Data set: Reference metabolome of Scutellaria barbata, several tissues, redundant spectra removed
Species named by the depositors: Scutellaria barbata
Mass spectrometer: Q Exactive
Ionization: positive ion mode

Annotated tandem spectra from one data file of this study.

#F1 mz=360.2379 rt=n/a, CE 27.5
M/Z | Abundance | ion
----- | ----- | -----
69.0706 | 100 | C5H9+
79.0548 | 85 | C6H7+
71.0499 | 84 | C4H7O+
67.0550 | 80 | C5H7+
55.0550 | 75 | C4H7+
81.0705 | 68 | C6H9+
97.1016 | 62 | C7H13+
173.1172 | 55 | C9H17O3+
93.0704 | 48 | C7H9+
59.0500 | 45 | C3H7O+
Annotation: Likely formula C18H30O6 ([M+NH4]+, ion C18H34NO6+). (p = 0.93)

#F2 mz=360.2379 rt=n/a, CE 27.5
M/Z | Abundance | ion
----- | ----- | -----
67.0550 | 100 | C5H7+
79.0549 | 82 | C6H7+
93.0704 | 82 | C7H9+
69.0707 | 80 | C5H9+
121.1013 | 71 | C9H13+
173.1176 | 66 | C9H17O3+
71.0499 | 64 | C4H7O+
107.0860 | 63 | C8H11+
109.1018 | 56 | C8H13+
55.0550 | 53 | C4H7+
Annotation: Ion formula C18H34NO6+; adduct and structure open. (p = 1.00)

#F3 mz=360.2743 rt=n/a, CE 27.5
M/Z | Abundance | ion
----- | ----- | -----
173.1175 | 100 | C9H17O3+
79.0549 | 85 | C6H7+
93.0704 | 80 | C7H9+
67.0550 | 73 | C5H7+
71.0498 | 69 | C4H7O+
121.1014 | 68 | C9H13+
109.1015 | 56 | C8H13+
107.0857 | 50 | C8H11+
55.0551 | 48 | C4H7+
153.1275 | 48 | C10H17O+
Annotation: Likely formula C19H34O5 ([M+NH4]+, ion C19H38NO5+). (p = 0.95)

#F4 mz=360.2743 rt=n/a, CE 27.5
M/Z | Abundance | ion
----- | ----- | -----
79.0548 | 100 | C6H7+
71.0499 | 100 | C4H7O+
173.1176 | 92 | C9H17O3+
121.1014 | 81 | C9H13+
67.0550 | 80 | C5H7+
93.0705 | 80 | C7H9+
109.1017 | 49 | C8H13+
81.0705 | 46 | C6H9+
153.1273 | 45 | C10H17O+
107.0862 | 45 | C8H11+
Annotation: Likely formula C19H34O5 ([M+NH4]+, ion C19H38NO5+). Class: Fatty Acyls. (p = 0.94)

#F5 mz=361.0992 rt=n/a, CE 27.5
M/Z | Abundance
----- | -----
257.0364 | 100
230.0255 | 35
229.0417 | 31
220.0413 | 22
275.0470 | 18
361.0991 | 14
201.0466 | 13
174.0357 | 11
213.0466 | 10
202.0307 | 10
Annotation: No annotation.
